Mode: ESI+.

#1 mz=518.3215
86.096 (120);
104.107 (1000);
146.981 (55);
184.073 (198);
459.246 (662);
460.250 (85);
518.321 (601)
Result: C24H50NO7P, seen as [M+Na]+: LPC 16:0. Branching and the place of the chain on the backbone are not determined.
Annotated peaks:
- 86.096 = C5H12N+
- 104.107 = C5H14NO+
- 146.981 = C2H5NaO4P+
- 459.246 = C21H41NaO7P+ (loss of C3H9N)
- 518.321 = C24H50NNaO7P+ precursor

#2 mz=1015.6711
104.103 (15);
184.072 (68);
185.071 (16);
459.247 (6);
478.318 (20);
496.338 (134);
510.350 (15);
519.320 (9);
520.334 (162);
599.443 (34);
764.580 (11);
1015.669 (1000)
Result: Unknown.

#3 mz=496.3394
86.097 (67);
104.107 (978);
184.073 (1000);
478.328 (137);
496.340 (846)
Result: lysophosphatidylcholine; LPC 16:0; C24H50NO7P; [M+H]+.
Annotated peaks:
- 86.097 = C5H12N+
- 104.107 = C5H14NO+
- 184.073 = C5H15NO4P+
- 478.328 = C24H49NO6P+ (loss of H2O)
- 496.340 = C24H51NO7P+ precursor

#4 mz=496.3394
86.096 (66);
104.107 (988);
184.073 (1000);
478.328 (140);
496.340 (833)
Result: Lipid: LPC 16:0 (C24H50NO7P, [M+H]+).
Annotated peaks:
- 86.096 = C5H12N+
- 104.107 = C5H14NO+
- 184.073 = C5H15NO4P+
- 478.328 = C24H49NO6P+ (loss of H2O)
- 496.340 = C24H51NO7P+ precursor

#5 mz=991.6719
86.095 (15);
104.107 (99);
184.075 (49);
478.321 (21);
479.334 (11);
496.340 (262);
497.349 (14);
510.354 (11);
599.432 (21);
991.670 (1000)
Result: Composition C48H101N2O14P2+; not identified further. Class: Glycerophospholipids. Estimated probability 0.98.
Annotated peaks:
- 86.095 = C5H12N+
- 104.107 = C5H14NO+
- 184.075 = C12H10NO+
- 991.670 = C48H101N2O14P2+ precursor

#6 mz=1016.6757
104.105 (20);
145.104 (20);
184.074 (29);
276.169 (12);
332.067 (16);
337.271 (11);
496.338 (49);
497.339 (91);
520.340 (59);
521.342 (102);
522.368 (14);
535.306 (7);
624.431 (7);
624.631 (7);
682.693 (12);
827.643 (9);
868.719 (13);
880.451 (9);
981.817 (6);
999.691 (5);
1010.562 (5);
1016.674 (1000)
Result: No annotation.

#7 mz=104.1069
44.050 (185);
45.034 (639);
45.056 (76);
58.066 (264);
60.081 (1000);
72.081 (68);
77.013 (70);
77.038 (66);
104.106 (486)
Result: [M]+ of Choline (C5H14NO); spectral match. C[N+](C)(C)CCO Possibly an in-source product of scan 4.
Annotated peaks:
- 44.050 = C2H6N+ (loss of C3H8O)
- 45.034 = C2H5O+ (loss of C3H9N)
- 58.066 = C3H8N+ dimethyliminium
- 60.081 = C3H10N+ protonated trimethylamine
- 104.106 = C5H14NO+ precursor

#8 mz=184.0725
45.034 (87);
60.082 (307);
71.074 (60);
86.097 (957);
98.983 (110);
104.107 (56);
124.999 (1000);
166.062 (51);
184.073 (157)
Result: Composition C5H15NO4P+; not identified further. Estimated probability 1.00.
Annotated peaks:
- 45.034 = C2H5O+ (loss of C3H10NO3P)
- 60.082 = C3H10N+ (loss of C2H5O4P)
- 86.097 = C5H12N+ (loss of H3PO4)
- 98.983 = H4O4P+ (loss of C5H11N)
- 104.107 = C5H14NO+ (loss of HPO3)
- 124.999 = C2H6O4P+ (loss of C3H9N)
- 166.062 = C5H13NO3P+ (loss of H2O)
- 184.073 = C5H15NO4P+ precursor

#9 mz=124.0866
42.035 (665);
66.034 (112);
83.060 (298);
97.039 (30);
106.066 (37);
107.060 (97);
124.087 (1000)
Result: Composition C6H10N3+; not identified further. Estimated probability 1.00.
Annotated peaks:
- 42.035 = C2H4N+ (loss of C4H6N2)
- 66.034 = C4H4N+ (loss of C2H6N2)
- 83.060 = C4H7N2+ (loss of C2H3N)
- 107.060 = C6H7N2+ (loss of NH3)
- 124.087 = C6H10N3+ precursor

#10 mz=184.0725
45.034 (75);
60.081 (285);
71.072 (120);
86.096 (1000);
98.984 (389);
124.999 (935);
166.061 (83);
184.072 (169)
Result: Composition C5H15NO4P+; not identified further. Estimated probability 1.00.
Annotated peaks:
- 45.034 = C2H5O+ (loss of C3H10NO3P)
- 60.081 = C3H10N+ (loss of C2H5O4P)
- 86.096 = C5H12N+ (loss of H3PO4)
- 98.984 = H4O4P+ (loss of C5H11N)
- 124.999 = C2H6O4P+ (loss of C3H9N)
- 166.061 = C5H13NO3P+ (loss of H2O)
- 184.072 = C5H15NO4P+ precursor

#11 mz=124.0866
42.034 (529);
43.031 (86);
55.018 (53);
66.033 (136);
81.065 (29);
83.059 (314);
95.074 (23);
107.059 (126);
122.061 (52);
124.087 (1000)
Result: Composition C6H10N3+; not identified further. Estimated probability 1.00.
Annotated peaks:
- 42.034 = C2H4N+ (loss of C4H6N2)
- 66.033 = C4H4N+ (loss of C2H6N2)
- 83.059 = C4H7N2+ (loss of C2H3N)
- 124.087 = C6H10N3+ precursor

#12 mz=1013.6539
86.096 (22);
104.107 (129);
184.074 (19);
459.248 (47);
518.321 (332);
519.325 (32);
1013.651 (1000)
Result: Composition C48H100N2NaO14P2+; not identified further. Class: Glycerophospholipids. Estimated probability 0.99.
Annotated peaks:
- 86.096 = C5H12N+
- 104.107 = C5H14NO+
- 184.074 = C12H10NO+
- 1013.651 = C48H100N2NaO14P2+ precursor

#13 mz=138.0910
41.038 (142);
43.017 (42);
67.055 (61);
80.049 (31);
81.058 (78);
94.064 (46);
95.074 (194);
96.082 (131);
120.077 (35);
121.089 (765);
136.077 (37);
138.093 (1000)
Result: Composition C8H12NO+; not identified further. Estimated probability 0.99.
Ranked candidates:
- 2,4,6-Trimethylpyridine 1-oxide, Cc1cc(C)[n+]([O-])c(C)c1 as [M+H]+, p=0.17
- 1-hydroxy-3,4,5-trimethylpyridin-1-ium, Cc1c[n+](O)cc(C)c1C as [M]+, p=0.09
- 1-hydroxy-2,3,4-trimethylpyridin-1-ium, Cc1cc[n+](O)c(C)c1C as [M]+, p=0.09
- 1-hydroxy-2,3,6-trimethylpyridin-1-ium, Cc1ccc(C)[n+](O)c1C as [M]+, p=0.08
- 2,4,5-trimethyl-1-oxidopyridin-1-ium, Cc1cc(C)[n+]([O-])cc1C as [M+H]+, p=0.04
- not listed, p=0.53
Annotated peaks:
- 41.038 = C3H5+ (loss of C5H7NO)
- 43.017 = C2H3O+ (loss of C6H9N)
- 67.055 = C5H7+ (loss of C3H5NO)
- 80.049 = C5H6N+ (loss of C3H6O)
- 121.089 = C8H11N+•
- 138.093 = C8H12NO+ precursor

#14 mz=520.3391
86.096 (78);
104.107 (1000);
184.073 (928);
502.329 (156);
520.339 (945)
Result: LPC 18:2, C26H50NO7P, [M+H]+; lysophosphatidylcholine by its class-specific fragments. The chain is known only by its carbons and double bonds.
Annotated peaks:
- 86.096 = C5H12N+
- 104.107 = C5H14NO+
- 184.073 = C5H15NO4P+
- 502.329 = C26H49NO6P+ (loss of H2O)
- 520.339 = C26H51NO7P+ precursor

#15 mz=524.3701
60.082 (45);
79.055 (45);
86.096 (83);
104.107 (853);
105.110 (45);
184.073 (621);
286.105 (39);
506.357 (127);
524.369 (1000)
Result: Level 3: LPC 18:0 | C26H54NO7P | [M+H]+.
Annotated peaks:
- 60.082 = C3H10N+
- 79.055 = C6H7+
- 86.096 = C5H12N+
- 104.107 = C5H14NO+
- 184.073 = C5H15NO4P+
- 286.105 = C9H21NO7P+
- 506.357 = C26H53NO6P+ (loss of H2O)
- 524.369 = C26H55NO7P+ precursor

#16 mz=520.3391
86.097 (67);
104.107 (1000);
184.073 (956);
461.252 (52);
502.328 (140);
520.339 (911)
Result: Lipid: LPC 18:2 (C26H50NO7P, [M+H]+).
Annotated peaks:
- 86.097 = C5H12N+
- 104.107 = C5H14NO+
- 184.073 = C5H15NO4P+
- 502.328 = C26H49NO6P+ (loss of H2O)
- 520.339 = C26H51NO7P+ precursor

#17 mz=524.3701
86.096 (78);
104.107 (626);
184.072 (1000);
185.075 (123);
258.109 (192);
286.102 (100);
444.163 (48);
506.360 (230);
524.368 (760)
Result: Fragments are those of a lysophosphatidylcholine. Mass fits LPC 18:0, C26H54NO7P, as [M+H]+.
Annotated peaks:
- 86.096 = C5H12N+
- 104.107 = C5H14NO+
- 184.072 = C5H15NO4P+
- 258.109 = C8H21NO6P+
- 506.360 = C26H53NO6P+ (loss of H2O)
- 524.368 = C26H55NO7P+ precursor

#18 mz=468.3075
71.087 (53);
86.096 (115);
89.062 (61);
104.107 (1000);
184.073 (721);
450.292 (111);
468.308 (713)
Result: lysophosphatidylcholine; LPC 14:0; C22H46NO7P; [M+H]+.
Annotated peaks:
- 86.096 = C5H12N+
- 104.107 = C5H14NO+
- 184.073 = C5H15NO4P+
- 468.308 = C22H47NO7P+ precursor

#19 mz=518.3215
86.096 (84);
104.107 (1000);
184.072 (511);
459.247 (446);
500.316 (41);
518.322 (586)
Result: [M+Na]+ of C24H50NO7P. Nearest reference: LPC 16:0; the fit is partial.
Annotated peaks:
- 86.096 = C5H12N+
- 104.107 = C5H14NO+
- 459.247 = C21H41NaO7P+ (loss of C3H9N)
- 518.322 = C24H50NNaO7P+ precursor

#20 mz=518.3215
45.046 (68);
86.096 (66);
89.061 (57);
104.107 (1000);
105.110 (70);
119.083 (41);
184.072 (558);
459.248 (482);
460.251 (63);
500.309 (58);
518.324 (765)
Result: [M+Na]+ of C24H50NO7P. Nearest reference: LPC 16:0; the fit is partial. The spectrum gives chain length, not branching or attachment site.
Annotated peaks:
- 86.096 = C5H12N+
- 104.107 = C5H14NO+
- 459.248 = C21H41NaO7P+ (loss of C3H9N)
- 518.324 = C24H50NNaO7P+ precursor

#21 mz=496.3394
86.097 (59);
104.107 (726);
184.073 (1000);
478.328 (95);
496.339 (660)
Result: lysophosphatidylcholine; LPC 16:0; C24H50NO7P; [M+H]+.
Annotated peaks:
- 86.097 = C5H12N+
- 104.107 = C5H14NO+
- 184.073 = C5H15NO4P+
- 478.328 = C24H49NO6P+ (loss of H2O)
- 496.339 = C24H51NO7P+ precursor

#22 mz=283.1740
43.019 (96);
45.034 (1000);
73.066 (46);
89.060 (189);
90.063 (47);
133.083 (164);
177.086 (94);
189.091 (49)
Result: [M+H]+ of C12H26O7: Hexaethylene glycol, OCCOCCOCCOCCOCCOCCO. Class: Organooxygen compounds. Estimated probability 0.93.
Ranked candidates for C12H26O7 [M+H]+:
- Hexaethylene glycol, OCCOCCOCCOCCOCCOCCO, p=0.93
- not listed, p=0.07
Annotated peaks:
- 43.019 = C2H3O+
- 45.034 = C2H5O+
- 89.060 = C4H9O2+ (piece *CCOCCO)

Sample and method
Sample origin: Homo sapiens
Acquired on: 6545 Q-TOF LC/MS
Study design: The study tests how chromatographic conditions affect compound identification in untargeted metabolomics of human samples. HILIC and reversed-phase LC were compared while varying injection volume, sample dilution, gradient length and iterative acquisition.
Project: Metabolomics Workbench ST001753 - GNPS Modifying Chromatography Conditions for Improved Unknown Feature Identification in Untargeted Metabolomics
Keywords: GNPS
